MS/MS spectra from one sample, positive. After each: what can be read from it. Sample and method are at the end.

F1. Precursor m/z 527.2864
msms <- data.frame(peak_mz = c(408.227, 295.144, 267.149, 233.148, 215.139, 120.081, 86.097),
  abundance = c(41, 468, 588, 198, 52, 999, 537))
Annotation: Peaks explained: 267.149 C17H19N2O+, 120.081 C8H10N+, 86.097 C5H12N+. Likely formula C28H38N4O6 ([M+H]+, ion C28H39N4O6+). Likely class: Polypeptides. It comes off at 167 s.
Chance of each structure for C28H38N4O6 [M+H]+: CC(C)CC(NC(=O)C(Cc1ccccc1)NC(=O)C(N)Cc1ccccc1)C(=O)NC(C(=O)O)C(C)O (in silico): 0.06; CCC(C)C(NC(=O)C(Cc1ccccc1)NC(=O)C(N)Cc1ccccc1)C(=O)NC(C(=O)O)C(C)O (in silico): 0.04; none of these: 0.90

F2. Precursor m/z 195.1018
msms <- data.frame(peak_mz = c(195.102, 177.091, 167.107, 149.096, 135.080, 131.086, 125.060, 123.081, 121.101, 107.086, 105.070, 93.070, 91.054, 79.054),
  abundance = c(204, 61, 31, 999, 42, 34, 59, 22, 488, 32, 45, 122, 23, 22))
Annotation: Assigned ions: 177.091 C11H13O2+, 149.096 C10H13O+, 125.060 C7H9O2+, 121.101 C9H13+, 105.070 C8H9+, 93.070 C7H9+. Ion formula C11H15O3+; adduct and structure open. It comes off at 167 s.

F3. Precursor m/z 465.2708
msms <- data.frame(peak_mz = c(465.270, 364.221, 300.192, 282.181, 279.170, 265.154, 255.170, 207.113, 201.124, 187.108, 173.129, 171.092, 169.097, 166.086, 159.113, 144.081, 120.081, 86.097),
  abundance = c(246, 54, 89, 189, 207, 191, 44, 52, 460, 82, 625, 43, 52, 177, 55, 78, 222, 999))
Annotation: Fragments: 279.170 C15H23N2O3+, 265.154 C14H21N2O3+, 201.124 C9H17N2O3+, 173.129 C8H17N2O2+, 120.081 C8H10N+, 86.097 C5H12N+. Likely formula C23H36N4O6 ([M+H]+, ion C23H37N4O6+). Likely class: Polypeptides. It comes off at 168 s.

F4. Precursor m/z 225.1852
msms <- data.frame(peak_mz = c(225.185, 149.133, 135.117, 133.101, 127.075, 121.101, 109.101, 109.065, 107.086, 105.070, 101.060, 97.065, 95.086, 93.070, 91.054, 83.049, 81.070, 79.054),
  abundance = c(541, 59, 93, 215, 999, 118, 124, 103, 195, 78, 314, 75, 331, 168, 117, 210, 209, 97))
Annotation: Fragments: 127.075 C7H11O2+, 101.060 C5H9O2+, 95.086 C7H11+, 83.049 C5H7O+. Ion formula C14H25O2+; adduct and structure open. It comes off at 168 s.

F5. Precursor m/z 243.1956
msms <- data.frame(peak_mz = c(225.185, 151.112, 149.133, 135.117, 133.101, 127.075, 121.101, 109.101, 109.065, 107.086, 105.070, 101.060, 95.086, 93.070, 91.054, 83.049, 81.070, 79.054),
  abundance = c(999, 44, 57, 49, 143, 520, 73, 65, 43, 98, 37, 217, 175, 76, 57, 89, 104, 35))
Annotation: Fragments: 225.185 C14H25O2+, 127.075 C7H11O2+, 101.060 C5H9O2+. Likely formula C14H26O3 ([M+H]+, ion C14H27O3+). It comes off at 168 s.

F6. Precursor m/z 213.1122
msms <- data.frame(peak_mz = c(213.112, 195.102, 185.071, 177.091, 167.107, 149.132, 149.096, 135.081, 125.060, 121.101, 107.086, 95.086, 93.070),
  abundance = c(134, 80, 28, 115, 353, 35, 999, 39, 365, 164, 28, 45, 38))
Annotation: Main product ions: 149.096 C10H13O+, 125.060 C7H9O2+. Ion formula C11H17O4+; adduct and structure open. It comes off at 169 s.

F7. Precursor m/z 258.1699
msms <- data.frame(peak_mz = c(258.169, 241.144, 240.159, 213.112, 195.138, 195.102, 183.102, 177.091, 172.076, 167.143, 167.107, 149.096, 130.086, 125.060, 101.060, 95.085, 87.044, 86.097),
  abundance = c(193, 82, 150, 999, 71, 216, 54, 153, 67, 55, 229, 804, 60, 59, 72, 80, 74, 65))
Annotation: Assigned ions: 213.112 C11H17O4+, 167.107 C10H15O2+, 149.096 C10H13O+. Ion formula C13H24NO4+; adduct and structure open. It comes off at 169 s.

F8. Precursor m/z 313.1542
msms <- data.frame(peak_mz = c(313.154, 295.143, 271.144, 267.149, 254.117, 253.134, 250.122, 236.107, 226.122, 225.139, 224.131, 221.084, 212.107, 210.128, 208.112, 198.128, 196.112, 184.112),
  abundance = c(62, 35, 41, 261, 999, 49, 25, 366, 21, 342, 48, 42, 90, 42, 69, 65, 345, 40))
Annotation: Likely formula C18H20N2O3 ([M+H]+, ion C18H21N2O3+). Likely class: Carboxylic acids and derivatives. It comes off at 169 s.
Chance of each structure for C18H20N2O3 [M+H]+: C=C(C)C=Cc1cccc2c(CC(NC(C)=O)C(=O)O)c[nH]c12 (in silico): 0.16; none of these: 0.84

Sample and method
Species: Amycolatopsis
Acquired on: Q-Exactive
Preparation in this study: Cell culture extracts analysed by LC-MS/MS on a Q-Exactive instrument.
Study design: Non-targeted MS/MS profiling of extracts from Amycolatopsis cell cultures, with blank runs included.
Method: Q-Exactive LC-MS/MS
Material: cell culture extract
Study: Amycolatopsis Extracts
